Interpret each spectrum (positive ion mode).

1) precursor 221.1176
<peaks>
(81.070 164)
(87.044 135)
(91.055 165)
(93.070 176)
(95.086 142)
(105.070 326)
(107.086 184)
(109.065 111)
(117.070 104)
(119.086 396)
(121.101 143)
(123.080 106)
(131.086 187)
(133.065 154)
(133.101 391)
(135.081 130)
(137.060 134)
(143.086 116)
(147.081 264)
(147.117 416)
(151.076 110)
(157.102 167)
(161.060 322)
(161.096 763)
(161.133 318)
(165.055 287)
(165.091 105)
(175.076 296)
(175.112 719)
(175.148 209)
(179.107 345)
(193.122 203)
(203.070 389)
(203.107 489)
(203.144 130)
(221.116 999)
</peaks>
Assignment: Unassigned. Retention 0.5 min.

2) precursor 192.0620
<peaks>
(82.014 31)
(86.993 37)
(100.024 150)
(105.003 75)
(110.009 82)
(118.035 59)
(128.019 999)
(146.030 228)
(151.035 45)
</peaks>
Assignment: Unknown. Retention 0.6 min.

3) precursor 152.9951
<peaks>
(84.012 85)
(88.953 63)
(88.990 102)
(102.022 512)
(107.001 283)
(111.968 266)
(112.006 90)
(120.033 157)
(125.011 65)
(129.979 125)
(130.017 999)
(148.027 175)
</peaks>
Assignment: Unknown. Retention 0.6 min.

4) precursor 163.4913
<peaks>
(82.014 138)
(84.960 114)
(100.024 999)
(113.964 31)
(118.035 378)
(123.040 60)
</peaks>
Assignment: No confident match or formula. Retention 0.6 min.

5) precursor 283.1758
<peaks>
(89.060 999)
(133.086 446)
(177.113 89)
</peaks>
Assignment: Putatively Hexaethylene glycol (C12H26O7, [M+H]+): OCCOCCOCCOCCOCCOCCO. Retention 0.7 min.
Peak assignments: 89.060 = C4H9O2+ (C8H18O5 lost) | 177.113 = C8H17O4+ (C4H10O3 lost)

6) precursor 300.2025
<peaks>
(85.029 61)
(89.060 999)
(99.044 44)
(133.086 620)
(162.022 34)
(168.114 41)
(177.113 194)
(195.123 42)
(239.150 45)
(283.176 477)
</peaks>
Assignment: [M+NH4]+ of C12H26O7: Hexaethylene glycol, OCCOCCOCCOCCOCCOCCO, or an isomer much like it. Class: Organooxygen compounds. Confidence 0.94. Retention 0.7 min.
Peak assignments: 85.029 = C4H5O2+ | 89.060 = C4H9O2+ | 99.044 = C5H7O2+ | 195.123 = C8H19O5+ (C4H11NO2 lost) | 239.150 = C10H23O6+ (C2H7NO lost) | 283.176 = C12H27O7+ (NH3 lost)
Candidates for C12H26O7 [M+NH4]+, with the chance of each: Hexaethylene glycol, OCCOCCOCCOCCOCCOCCO (0.47) | something else (0.53)

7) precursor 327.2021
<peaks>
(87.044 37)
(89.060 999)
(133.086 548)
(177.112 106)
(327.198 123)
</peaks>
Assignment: Ion formula C14H31O8+; adduct and structure open. Confidence 1.00. Retention 0.7 min.
Peak assignments: 89.060 = C4H9O2+ | 177.112 = C8H17O4+ (C6H14O4 lost)

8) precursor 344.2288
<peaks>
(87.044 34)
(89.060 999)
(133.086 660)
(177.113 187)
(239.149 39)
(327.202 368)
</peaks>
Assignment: [M+NH4]+ of C14H30O8: heptaethylene glycol, OCCOCCOCCOCCOCCOCCOCCO, or an isomer much like it. Confidence 0.98. Retention 0.7 min.
Peak assignments: 89.060 = C4H9O2+ | 177.113 = C8H17O4+ (C6H17NO4 lost) | 327.202 = C14H31O8+ (NH3 lost)
Candidates for C14H30O8 [M+NH4]+, with the chance of each: heptaethylene glycol, OCCOCCOCCOCCOCCOCCOCCO (0.48) | something else (0.52)

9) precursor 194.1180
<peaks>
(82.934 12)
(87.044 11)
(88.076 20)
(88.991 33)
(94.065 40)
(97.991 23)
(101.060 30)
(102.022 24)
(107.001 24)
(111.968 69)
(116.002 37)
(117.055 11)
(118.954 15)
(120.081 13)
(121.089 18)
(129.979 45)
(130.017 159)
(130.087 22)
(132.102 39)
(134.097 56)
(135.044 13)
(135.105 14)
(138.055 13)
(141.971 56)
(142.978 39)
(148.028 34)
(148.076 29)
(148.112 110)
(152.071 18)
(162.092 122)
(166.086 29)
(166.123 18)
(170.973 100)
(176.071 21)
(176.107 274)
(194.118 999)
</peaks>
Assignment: Ion formula C11H16NO2+; adduct and structure open. Confidence 0.99. Retention 0.7 min.
Peak assignments: 87.044 = C4H7O2+ (C7H9N lost) | 88.076 = C4H10NO+ (C7H6O lost) | 94.065 = C6H8N+ (C5H8O2 lost) | 101.060 = C5H9O2+ (C6H7N lost) | 120.081 = C8H10N+ (C3H6O2 lost) | 130.087 = C6H12NO2+ (C5H4 lost) | 134.097 = C9H12N+ (C2H4O2 lost) | 135.044 = C8H7O2+ (C3H9N lost) | 138.055 = C7H8NO2+ (C4H8 lost) | 148.076 = C9H10NO+ (C2H6O lost) | 148.112 = C10H14N+ (CH2O2 lost) | 152.071 = C8H10NO2+ (C3H6 lost) | 162.092 = C10H12NO+ (CH4O lost) | 166.086 = C9H12NO2+ (C2H4 lost) | 166.123 = C10H16NO+ (CO lost) | 176.107 = C11H14NO+ (H2O lost) | 194.118 = C11H16NO2+ precursor

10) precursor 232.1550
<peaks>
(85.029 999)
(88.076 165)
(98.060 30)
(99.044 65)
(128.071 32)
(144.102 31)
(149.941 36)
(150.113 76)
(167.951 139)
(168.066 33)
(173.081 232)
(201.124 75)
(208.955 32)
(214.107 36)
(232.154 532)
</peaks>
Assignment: CAR 4:0, C11H21NO4, [M+H]+; acylcarnitine by its class-specific fragments. Retention 0.7 min.
Peak assignments: 85.029 = C4H5O2+ (C7H17NO2 lost) | 88.076 = C4H10NO+ (C7H12O3 lost) | 99.044 = C5H7O2+ (C6H15NO2 lost) | 150.113 = C6H16NO3+ (C5H6O lost) | 173.081 = C8H13O4+ (C3H9N lost) | 232.154 = C11H22NO4+ precursor

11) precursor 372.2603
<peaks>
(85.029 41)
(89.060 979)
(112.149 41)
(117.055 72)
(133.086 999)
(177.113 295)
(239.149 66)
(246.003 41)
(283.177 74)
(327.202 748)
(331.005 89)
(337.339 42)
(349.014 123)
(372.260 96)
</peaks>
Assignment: Ion C16H38NO8+, likely [M+NH4]+ of C16H34O8; structure open. Class: Organooxygen compounds. Confidence 0.94. Retention 0.8 min.
Peak assignments: 85.029 = C4H5O2+ | 89.060 = C4H9O2+ | 117.055 = C5H9O3+ | 177.113 = C8H17O4+ (C8H21NO4 lost) | 239.149 = C10H23O6+ (C6H15NO2 lost) | 327.202 = C14H31O8+ (C2H7N lost) | 372.260 = C16H38NO8+ precursor
Candidates for C16H34O8 [M+NH4]+, with the chance of each: CCOCCOCCOCCOCCOCCOCCOCCO (0.20) | something else (0.80)

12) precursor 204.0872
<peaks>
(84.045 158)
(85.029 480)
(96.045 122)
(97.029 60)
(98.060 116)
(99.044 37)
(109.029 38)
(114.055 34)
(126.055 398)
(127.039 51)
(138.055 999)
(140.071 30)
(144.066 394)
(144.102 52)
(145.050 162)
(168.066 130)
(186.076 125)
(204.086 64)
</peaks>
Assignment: Ion formula C8H14NO5+; adduct and structure open. Class: Organooxygen compounds. Possibly formed in the source. Confidence 1.00. Retention 0.9 min.
Peak assignments: 84.045 = C4H6NO+ (C4H8O4 lost) | 85.029 = C4H5O2+ (C4H9NO3 lost) | 96.045 = C5H6NO+ (C3H8O4 lost) | 97.029 = C5H5O2+ (C3H9NO3 lost) | 98.060 = C5H8NO+ (C3H6O4 lost) | 126.055 = C6H8NO2+ (C2H6O3 lost) | 127.039 = C6H7O3+ (C2H7NO2 lost) | 138.055 = C7H8NO2+ (CH6O3 lost) | 144.066 = C6H10NO3+ (C2H4O2 lost) | 145.050 = C6H9O4+ (C2H5NO lost) | 168.066 = C8H10NO3+ (2 H2O lost) | 186.076 = C8H12NO4+ (H2O lost) | 204.086 = C8H14NO5+ precursor

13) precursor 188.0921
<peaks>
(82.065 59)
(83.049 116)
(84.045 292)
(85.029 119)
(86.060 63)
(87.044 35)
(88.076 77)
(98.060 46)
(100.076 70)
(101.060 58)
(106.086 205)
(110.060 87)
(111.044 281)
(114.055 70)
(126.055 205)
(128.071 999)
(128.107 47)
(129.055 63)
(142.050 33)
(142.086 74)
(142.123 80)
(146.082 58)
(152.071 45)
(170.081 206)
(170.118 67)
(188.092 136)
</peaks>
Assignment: Ion formula C8H14NO4+; adduct and structure open. Confidence 1.00. Retention 1.0 min.
Peak assignments: 82.065 = C5H8N+ (C3H6O4 lost) | 83.049 = C5H7O+ (C3H7NO3 lost) | 84.045 = C4H6NO+ (C4H8O3 lost) | 85.029 = C4H5O2+ (C4H9NO2 lost) | 86.060 = C4H8NO+ (C4H6O3 lost) | 88.076 = C4H10NO+ (C4H4O3 lost) | 98.060 = C5H8NO+ (C3H6O3 lost) | 100.076 = C5H10NO+ (C3H4O3 lost) | 101.060 = C5H9O2+ (C3H5NO2 lost) | 106.086 = C4H12NO2+ (C4H2O2 lost) | 110.060 = C6H8NO+ (C2H6O3 lost) | 111.044 = C6H7O2+ (C2H7NO2 lost) | 114.055 = C5H8NO2+ (C3H6O2 lost) | 126.055 = C6H8NO2+ (C2H6O2 lost) | 128.071 = C6H10NO2+ (C2H4O2 lost) | 129.055 = C6H9O3+ (C2H5NO lost) | 142.086 = C7H12NO2+ (CH2O2 lost) | 146.082 = C6H12NO3+ (C2H2O lost) | 152.071 = C8H10NO2+ (2 H2O lost) | 170.081 = C8H12NO3+ (H2O lost) | 188.092 = C8H14NO4+ precursor

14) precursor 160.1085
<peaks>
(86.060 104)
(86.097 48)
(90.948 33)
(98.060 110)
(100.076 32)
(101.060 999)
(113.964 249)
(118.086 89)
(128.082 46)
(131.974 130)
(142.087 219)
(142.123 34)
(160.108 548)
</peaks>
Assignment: Ion C6H14N3O2+, likely [M+H]+ of C6H13N3O2; structure open. Confidence 0.97. Retention 1.0 min.
Peak assignments: 86.060 = C4H8NO+ (C2H6N2O lost) | 86.097 = C5H12N+ (CH2N2O2 lost) | 98.060 = C5H8NO+ (CH6N2O lost) | 101.060 = C5H9O2+ (CH5N3 lost) | 118.086 = C5H12NO2+ (CH2N2 lost) | 128.082 = C5H10N3O+ (CH4O lost) | 160.108 = C6H14N3O2+ precursor
Candidates for C6H13N3O2 [M+H]+, with the chance of each: Guanidinobutyric acid methyl ester, COC(=O)CCCNC(=N)N (0.37) | delta-guanidinovaleric acid, N=C(N)NCCCCC(=O)O (0.07) | something else (0.56)

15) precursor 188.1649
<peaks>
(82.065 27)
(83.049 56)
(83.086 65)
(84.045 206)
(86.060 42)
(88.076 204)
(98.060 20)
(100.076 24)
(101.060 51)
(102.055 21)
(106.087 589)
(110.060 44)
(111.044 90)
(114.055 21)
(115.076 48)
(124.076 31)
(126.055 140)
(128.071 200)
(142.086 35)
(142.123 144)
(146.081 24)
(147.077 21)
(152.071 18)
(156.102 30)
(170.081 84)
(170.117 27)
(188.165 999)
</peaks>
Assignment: Ion C10H22NO2+, likely [M+H]+ of C10H21NO2; structure open. Confidence 0.97. Retention 1.1 min.
Peak assignments: 82.065 = C5H8N+ (C5H14O2 lost) | 83.049 = C5H7O+ (C5H15NO lost) | 83.086 = C6H11+ (C4H11NO2 lost) | 84.045 = C4H6NO+ (C6H16O lost) | 86.060 = C4H8NO+ (C6H14O lost) | 88.076 = C4H10NO+ (C6H12O lost) | 100.076 = C5H10NO+ (C5H12O lost) | 101.060 = C5H9O2+ (C5H13N lost) | 106.087 = C4H12NO2+ (C6H10 lost) | 115.076 = C6H11O2+ (C4H11N lost) | 142.123 = C8H16NO+ (C2H6O lost) | 188.165 = C10H22NO2+ precursor
Candidates for C10H21NO2 [M+H]+, with the chance of each: Cyclohexyldiethanolamine, OCCN(CCO)C1CCCCC1 (0.13) | something else (0.87)

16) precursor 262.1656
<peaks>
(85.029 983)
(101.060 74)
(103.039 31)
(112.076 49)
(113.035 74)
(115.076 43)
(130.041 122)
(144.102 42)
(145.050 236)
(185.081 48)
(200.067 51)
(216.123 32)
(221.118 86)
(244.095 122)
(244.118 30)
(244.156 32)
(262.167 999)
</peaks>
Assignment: [M+H]+ of CAR 5:0;O, C12H23NO5 (rule-based lipid annotation). Retention 1.2 min.
Peak assignments: 85.029 = C4H5O2+ (C8H19NO3 lost) | 101.060 = C5H9O2+ (C7H15NO3 lost) | 112.076 = C6H10NO+ (C6H14O4 lost) | 115.076 = C6H11O2+ (C6H13NO3 lost) | 130.041 = C9H6O+• | 144.102 = C7H14NO2+ (C5H10O3 lost) | 145.050 = C6H9O4+ (C6H15NO lost) | 185.081 = C9H13O4+ (C3H11NO lost) | 262.167 = C12H24NO5+ precursor

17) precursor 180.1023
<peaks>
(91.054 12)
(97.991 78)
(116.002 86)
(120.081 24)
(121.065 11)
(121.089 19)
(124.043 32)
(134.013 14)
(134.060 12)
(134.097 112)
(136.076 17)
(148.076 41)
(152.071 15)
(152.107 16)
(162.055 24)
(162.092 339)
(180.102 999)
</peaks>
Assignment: Ion C10H14NO2+, likely [M+H]+ of C10H13NO2; structure open. Confidence 0.94. Retention 1.2 min.
Peak assignments: 120.081 = C8H10N+ (C2H4O2 lost) | 134.097 = C9H12N+ (CH2O2 lost) | 136.076 = C8H10NO+ (C2H4O lost) | 148.076 = C9H10NO+ (CH4O lost) | 152.071 = C8H10NO2+ (C2H4 lost) | 152.107 = C9H14NO+ (CO lost) | 162.092 = C10H12NO+ (H2O lost) | 180.102 = C10H14NO2+ precursor
Candidates for C10H13NO2 [M+H]+, with the chance of each: fusaric acid, CCCCc1ccc(C(=O)O)nc1 (0.20) | 3-(5-ethyl-2-pyridinyl)propanoic acid, CCc1ccc(CCC(=O)O)nc1 (0.04) | something else (0.76)

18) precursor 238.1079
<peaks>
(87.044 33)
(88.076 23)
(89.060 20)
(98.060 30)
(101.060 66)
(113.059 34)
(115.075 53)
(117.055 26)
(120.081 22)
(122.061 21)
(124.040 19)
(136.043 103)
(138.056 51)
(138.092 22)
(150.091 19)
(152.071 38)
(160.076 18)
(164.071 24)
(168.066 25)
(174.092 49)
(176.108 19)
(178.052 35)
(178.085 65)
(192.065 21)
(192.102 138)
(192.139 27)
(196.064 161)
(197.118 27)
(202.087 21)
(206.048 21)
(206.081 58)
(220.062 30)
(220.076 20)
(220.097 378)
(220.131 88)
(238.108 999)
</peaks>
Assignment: Ion formula C12H16NO4+; adduct and structure open. Confidence 0.99. Retention 1.2 min.
Peak assignments: 87.044 = C4H7O2+ (C8H9NO2 lost) | 88.076 = C4H10NO+ (C8H6O3 lost) | 89.060 = C4H9O2+ (C8H7NO2 lost) | 98.060 = C5H8NO+ (C7H8O3 lost) | 101.060 = C5H9O2+ (C7H7NO2 lost) | 113.059 = C6H9O2+ (C6H7NO2 lost) | 115.075 = C6H11O2+ (C6H5NO2 lost) | 117.055 = C5H9O3+ (C7H7NO lost) | 120.081 = C8H10N+ (C4H6O4 lost) | 122.061 = C7H8NO+ (C5H8O3 lost) | 124.040 = C6H6NO2+ (C6H10O2 lost) | 138.056 = C7H8NO2+ (C5H8O2 lost) | 138.092 = C8H12NO+ (C4H4O3 lost) | 150.091 = C9H12NO+ (C3H4O3 lost) | 152.071 = C8H10NO2+ (C4H6O2 lost) | 160.076 = C10H10NO+ (C2H6O3 lost) | 164.071 = C9H10NO2+ (C3H6O2 lost) | 168.066 = C8H10NO3+ (C4H6O lost) | 174.092 = C11H12NO+ (CH2O2 + H2O lost) | 176.108 = C11H14NO+ (CH2O3 lost) | 192.102 = C11H14NO2+ (CH2O2 lost) | 202.087 = C12H12NO2+ (2 H2O lost) | 206.081 = C11H12NO3+ (CH4O lost) | 220.097 = C12H14NO3+ (H2O lost) | 238.108 = C12H16NO4+ precursor

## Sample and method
Source given for the study: environmental samples
Mass spectrometer: Q Exactive
Material: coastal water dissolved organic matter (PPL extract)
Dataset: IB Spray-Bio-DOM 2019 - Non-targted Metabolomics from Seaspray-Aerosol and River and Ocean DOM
